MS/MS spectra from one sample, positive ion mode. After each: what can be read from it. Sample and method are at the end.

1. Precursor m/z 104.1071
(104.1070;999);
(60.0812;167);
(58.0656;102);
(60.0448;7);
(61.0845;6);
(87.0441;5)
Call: Choline, C[N+](C)(C)CCO; C5H14NO, [M]+. No standard was run. (p = 0.93). Eluted at 15 s.
Candidates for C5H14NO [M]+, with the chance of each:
  Choline, C[N+](C)(C)CCO 0.93
  not listed 0.07
Fragment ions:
  58.0656 = C3H8N+ dimethyliminium
  60.0448 = C2H6NO+ loss of C3H8
  60.0812 = C3H10N+ protonated trimethylamine
  104.1070 = precursor

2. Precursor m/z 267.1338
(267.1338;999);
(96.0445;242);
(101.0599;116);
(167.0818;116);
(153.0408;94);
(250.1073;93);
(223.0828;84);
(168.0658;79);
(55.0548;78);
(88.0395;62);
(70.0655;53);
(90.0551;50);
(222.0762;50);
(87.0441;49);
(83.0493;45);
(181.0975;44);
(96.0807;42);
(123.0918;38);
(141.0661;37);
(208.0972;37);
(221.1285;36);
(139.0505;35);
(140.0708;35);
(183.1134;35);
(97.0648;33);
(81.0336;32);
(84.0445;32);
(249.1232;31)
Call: Ion formula C13H19N2O4+; adduct and structure open. (p = 0.93). Eluted at 38 s.
Fragment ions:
  55.0548 = C4H7+
  70.0655 = C4H8N+
  81.0336 = C5H5O+
  83.0493 = C5H7O+
  84.0445 = C4H6NO+
  87.0441 = C4H7O2+
  88.0395 = C3H6NO2+
  90.0551 = C3H8NO2+
  96.0445 = C5H6NO+
  96.0807 = C6H10N+
  97.0648 = C6H9O+
  101.0599 = C5H9O2+
  123.0918 = C7H11N2+
  139.0505 = C6H7N2O2+
  140.0708 = C7H10NO2+
  141.0661 = C6H9N2O2+
  167.0818 = C8H11N2O2+
  168.0658 = C8H10NO3+ loss of C5H9NO
  181.0975 = C9H13N2O2+ loss of C4H6O2
  183.1134 = C9H15N2O2+ loss of C4H4O2
  208.0972 = C11H14NO3+ loss of C2H5NO
  221.1285 = C12H17N2O2+ loss of CH2O2
  222.0762 = C11H12NO4+ loss of C2H7N
  249.1232 = C13H17N2O3+ loss of H2O
  250.1073 = C13H16NO4+ loss of NH3
  267.1338 = precursor

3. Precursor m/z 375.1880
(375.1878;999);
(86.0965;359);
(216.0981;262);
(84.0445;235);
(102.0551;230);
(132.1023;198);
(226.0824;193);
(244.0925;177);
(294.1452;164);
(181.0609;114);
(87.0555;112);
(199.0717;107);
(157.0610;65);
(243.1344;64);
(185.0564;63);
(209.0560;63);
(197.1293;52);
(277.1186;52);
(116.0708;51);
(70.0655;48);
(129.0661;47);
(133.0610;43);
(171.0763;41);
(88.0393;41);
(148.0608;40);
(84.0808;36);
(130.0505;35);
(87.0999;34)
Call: C15H27N4O7+; most likely C15H26N4O7 as [M+H]+. No structure assigned. (p = 0.97). Eluted at 51 s.
Candidates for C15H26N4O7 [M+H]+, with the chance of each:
  Asn-Glu-Ile, CCC(C)C(NC(=O)C(CCC(=O)O)NC(=O)C(N)CC(N)=O)C(=O)O 0.09
  Asn-Glu-Leu, CC(C)CC(NC(=O)C(CCC(=O)O)NC(=O)C(N)CC(N)=O)C(=O)O 0.06
  not listed 0.85
Fragment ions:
  70.0655 = C4H8N+
  84.0445 = C4H6NO+
  84.0808 = C5H10N+
  86.0965 = C5H12N+
  87.0555 = C3H7N2O+
  88.0393 = C3H6NO2+
  102.0551 = C4H8NO2+
  116.0708 = C5H10NO2+
  129.0661 = C5H9N2O2+
  130.0505 = C5H8NO3+
  132.1023 = C6H14NO2+
  133.0610 = C4H9N2O3+
  148.0608 = C5H10NO4+
  157.0610 = C6H9N2O3+
  171.0763 = C7H11N2O3+
  181.0609 = C8H9N2O3+
  185.0564 = C7H9N2O4+
  197.1293 = C10H17N2O2+
  199.0717 = C8H11N2O4+
  216.0981 = C8H14N3O4+
  226.0824 = C9H12N3O4+
  243.1344 = C11H19N2O4+
  244.0925 = C9H14N3O5+
  277.1186 = C14H17N2O4+ loss of CH10N2O3
  294.1452 = C14H20N3O4+ loss of CH7NO3
  375.1878 = precursor

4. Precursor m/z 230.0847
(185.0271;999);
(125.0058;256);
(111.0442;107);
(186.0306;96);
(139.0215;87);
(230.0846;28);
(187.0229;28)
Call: Tentative composition C10H16NO3S+. (p = 0.55). Eluted at 34 s.
Fragment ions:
  111.0442 = C6H7O2+
  125.0058 = C6H5OS+
  139.0215 = C7H7OS+ loss of C3H9NO2
  185.0271 = C8H9O3S+ loss of C2H7N
  230.0846 = precursor

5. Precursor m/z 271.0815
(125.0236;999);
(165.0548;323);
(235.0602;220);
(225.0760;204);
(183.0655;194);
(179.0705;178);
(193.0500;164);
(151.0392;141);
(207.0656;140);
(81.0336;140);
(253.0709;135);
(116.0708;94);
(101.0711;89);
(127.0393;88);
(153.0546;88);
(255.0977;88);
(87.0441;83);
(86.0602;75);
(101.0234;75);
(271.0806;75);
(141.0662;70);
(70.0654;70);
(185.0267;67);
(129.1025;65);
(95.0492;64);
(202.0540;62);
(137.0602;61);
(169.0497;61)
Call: C12H15O7+; most likely C12H14O7 as [M+H]+. No structure assigned. (p = 0.84). Eluted at 53 s.
Candidates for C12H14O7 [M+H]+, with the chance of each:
  COc1cc(C2(C)OC2C(O)CC(=O)O)oc(=O)c1 (in silico) 0.10
  not listed 0.90
Fragment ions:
  81.0336 = C5H5O+
  87.0441 = C4H7O2+
  95.0492 = C6H7O+
  101.0234 = C4H5O3+
  125.0236 = C6H5O3+
  127.0393 = C6H7O3+
  137.0602 = C8H9O2+
  151.0392 = C8H7O3+
  153.0546 = C8H9O3+
  165.0548 = C9H9O3+
  169.0497 = C8H9O4+
  179.0705 = C10H11O3+ loss of C2H4O4
  183.0655 = C9H11O4+ loss of C3H4O3
  193.0500 = C10H9O4+ loss of C2H6O3
  207.0656 = C11H11O4+ loss of CH2O2 + H2O
  225.0760 = C11H13O5+ loss of CH2O2
  235.0602 = C12H11O5+ loss of 2 H2O
  253.0709 = C12H13O6+ loss of H2O
  271.0806 = precursor

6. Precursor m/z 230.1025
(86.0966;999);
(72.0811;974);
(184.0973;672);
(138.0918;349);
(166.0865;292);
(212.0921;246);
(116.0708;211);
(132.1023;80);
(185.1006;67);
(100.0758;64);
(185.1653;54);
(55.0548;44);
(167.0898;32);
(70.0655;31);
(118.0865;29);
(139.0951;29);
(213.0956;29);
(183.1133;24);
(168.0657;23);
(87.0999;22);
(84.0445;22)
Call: Ion formula C10H16NO5+; adduct and structure open. (p = 1.00). Eluted at 52 s.
Fragment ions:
  55.0548 = C4H7+
  72.0811 = C4H10N+
  86.0966 = C5H12N+
  100.0758 = C5H10NO+
  116.0708 = C5H10NO2+
  132.1023 = C6H14NO2+ loss of C4H2O3
  138.0918 = C8H12NO+ loss of C2H4O4
  166.0865 = C9H12NO2+ loss of CH2O2 + H2O
  184.0973 = C9H14NO3+ loss of CH2O2
  212.0921 = C10H14NO4+ loss of H2O

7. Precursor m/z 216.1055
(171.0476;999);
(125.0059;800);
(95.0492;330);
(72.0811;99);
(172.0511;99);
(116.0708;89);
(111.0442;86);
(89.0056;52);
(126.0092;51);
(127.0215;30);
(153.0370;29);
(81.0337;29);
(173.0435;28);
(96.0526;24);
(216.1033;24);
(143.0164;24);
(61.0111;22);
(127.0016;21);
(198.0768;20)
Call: Ion formula C10H18NO2S+; adduct and structure open. (p = 0.98). Eluted at 33 s.
Fragment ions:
  72.0811 = C4H10N+
  89.0056 = C3H5OS+
  95.0492 = C6H7O+
  111.0442 = C6H7O2+
  116.0708 = C5H10NO2+
  171.0476 = C8H11O2S+ loss of C2H7N
  216.1033 = precursor

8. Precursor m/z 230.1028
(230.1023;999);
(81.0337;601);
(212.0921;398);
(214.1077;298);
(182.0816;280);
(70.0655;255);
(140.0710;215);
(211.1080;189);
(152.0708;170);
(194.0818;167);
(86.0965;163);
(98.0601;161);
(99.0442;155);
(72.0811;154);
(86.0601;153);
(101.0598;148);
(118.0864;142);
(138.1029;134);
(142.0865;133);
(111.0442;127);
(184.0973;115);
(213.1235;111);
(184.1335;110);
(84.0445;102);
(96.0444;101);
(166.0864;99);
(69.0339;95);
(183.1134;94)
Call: Ion formula C10H16NO5+; adduct and structure open. (p = 0.99). Eluted at 24 s.
Fragment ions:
  69.0339 = C4H5O+
  70.0655 = C4H8N+
  72.0811 = C4H10N+
  81.0337 = C5H5O+
  84.0445 = C4H6NO+
  86.0601 = C4H8NO+
  86.0965 = C5H12N+
  96.0444 = C5H6NO+
  98.0601 = C5H8NO+
  99.0442 = C5H7O2+
  101.0598 = C5H9O2+
  111.0442 = C6H7O2+
  118.0864 = C5H12NO2+
  140.0710 = C7H10NO2+ loss of C3H6O3
  142.0865 = C7H12NO2+ loss of C3H4O3
  152.0708 = C8H10NO2+ loss of C2H6O3
  166.0864 = C9H12NO2+ loss of CH2O2 + H2O
  182.0816 = C9H12NO3+ loss of CH4O2
  184.0973 = C9H14NO3+ loss of CH2O2
  194.0818 = C10H12NO3+ loss of 2 H2O
  212.0921 = C10H14NO4+ loss of H2O
  230.1023 = precursor

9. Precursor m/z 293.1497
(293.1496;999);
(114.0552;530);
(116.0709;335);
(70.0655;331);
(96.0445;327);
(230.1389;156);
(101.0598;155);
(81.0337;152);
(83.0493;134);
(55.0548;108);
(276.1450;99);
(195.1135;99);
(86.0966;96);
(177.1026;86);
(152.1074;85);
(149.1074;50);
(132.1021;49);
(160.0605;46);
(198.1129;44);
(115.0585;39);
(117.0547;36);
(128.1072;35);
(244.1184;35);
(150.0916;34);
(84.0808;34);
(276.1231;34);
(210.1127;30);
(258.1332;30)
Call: Tentative composition C15H21N2O4+. (p = 0.63). Eluted at 46 s.
Fragment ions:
  55.0548 = C4H7+
  70.0655 = C4H8N+
  81.0337 = C5H5O+
  83.0493 = C5H7O+
  84.0808 = C5H10N+
  86.0966 = C5H12N+
  96.0445 = C5H6NO+
  101.0598 = C5H9O2+
  114.0552 = C5H8NO2+
  116.0709 = C5H10NO2+
  117.0547 = C5H9O3+
  128.1072 = C7H14NO+
  132.1021 = C6H14NO2+
  149.1074 = C9H13N2+
  150.0916 = C9H12NO+
  152.1074 = C9H14NO+
  160.0605 = C6H10NO4+
  177.1026 = C10H13N2O+
  195.1135 = C10H15N2O2+ loss of C5H6O2
  198.1129 = C10H16NO3+ loss of C5H5NO
  210.1127 = C11H16NO3+ loss of C4H5NO
  276.1231 = C15H18NO4+ loss of NH3
  293.1496 = precursor

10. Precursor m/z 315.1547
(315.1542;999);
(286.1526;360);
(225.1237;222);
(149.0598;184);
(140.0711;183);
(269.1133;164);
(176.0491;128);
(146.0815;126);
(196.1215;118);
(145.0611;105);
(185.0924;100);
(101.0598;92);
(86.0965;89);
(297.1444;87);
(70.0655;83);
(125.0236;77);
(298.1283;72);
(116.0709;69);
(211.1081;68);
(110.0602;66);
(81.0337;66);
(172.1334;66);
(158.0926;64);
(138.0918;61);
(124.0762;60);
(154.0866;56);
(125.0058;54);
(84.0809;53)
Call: Tentative composition C14H23N2O6+. (p = 0.64). Eluted at 43 s.
Fragment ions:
  70.0655 = C4H8N+
  81.0337 = C5H5O+
  84.0809 = C5H10N+
  86.0965 = C5H12N+
  101.0598 = C5H9O2+
  110.0602 = C6H8NO+
  116.0709 = C5H10NO2+
  124.0762 = C7H10NO+
  125.0236 = C6H5O3+
  138.0918 = C8H12NO+
  140.0711 = C7H10NO2+
  145.0611 = C5H9N2O3+
  146.0815 = C6H12NO3+
  149.0598 = C9H9O2+
  154.0866 = C8H12NO2+
  172.1334 = C9H18NO2+
  185.0924 = C8H13N2O3+
  196.1215 = C10H16N2O2+•
  211.1081 = C10H15N2O3+
  225.1237 = C11H17N2O3+ loss of C3H6O3
  269.1133 = C12H17N2O5+ loss of C2H6O
  286.1526 = C13H22N2O5+•
  297.1444 = C14H21N2O5+ loss of H2O
  298.1283 = C14H20NO6+ loss of NH3
  315.1542 = precursor

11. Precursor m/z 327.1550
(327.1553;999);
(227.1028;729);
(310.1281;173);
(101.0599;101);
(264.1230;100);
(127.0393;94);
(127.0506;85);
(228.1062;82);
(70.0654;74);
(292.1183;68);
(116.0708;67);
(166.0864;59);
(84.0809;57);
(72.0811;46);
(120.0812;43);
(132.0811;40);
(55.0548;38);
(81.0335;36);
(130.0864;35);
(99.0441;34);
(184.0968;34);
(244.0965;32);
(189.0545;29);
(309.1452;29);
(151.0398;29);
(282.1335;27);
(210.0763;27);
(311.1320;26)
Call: Tentative composition C15H23N2O6+. (p = 0.78). Eluted at 44 s.
Fragment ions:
  55.0548 = C4H7+
  70.0654 = C4H8N+
  72.0811 = C4H10N+
  81.0335 = C5H5O+
  84.0809 = C5H10N+
  99.0441 = C5H7O2+
  101.0599 = C5H9O2+
  116.0708 = C5H10NO2+
  120.0812 = C8H10N+
  127.0393 = C6H7O3+
  127.0506 = C5H7N2O2+
  130.0864 = C6H12NO2+
  132.0811 = C9H10N+
  166.0864 = C9H12NO2+
  184.0968 = C9H14NO3+
  227.1028 = C10H15N2O4+
  244.0965 = C14H14NO3+ loss of CH9NO3
  264.1230 = C14H18NO4+ loss of CH5NO2
  292.1183 = C15H18NO5+ loss of H2O + NH3
  310.1281 = C15H20NO6+ loss of NH3
  327.1553 = precursor

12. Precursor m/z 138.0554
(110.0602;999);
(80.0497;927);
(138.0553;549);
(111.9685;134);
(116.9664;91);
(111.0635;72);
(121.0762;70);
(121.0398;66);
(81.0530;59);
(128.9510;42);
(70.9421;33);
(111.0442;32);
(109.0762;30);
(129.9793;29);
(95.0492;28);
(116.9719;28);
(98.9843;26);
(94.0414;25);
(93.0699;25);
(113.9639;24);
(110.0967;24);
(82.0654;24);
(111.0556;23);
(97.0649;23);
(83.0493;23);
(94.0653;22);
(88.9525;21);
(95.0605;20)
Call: Ion formula C7H8NO2+; adduct and structure open. (p = 0.96). Eluted at 40 s.
Fragment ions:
  80.0497 = C5H6N+ loss of C2H2O2
  110.0602 = C6H8NO+ loss of CO
  138.0553 = precursor
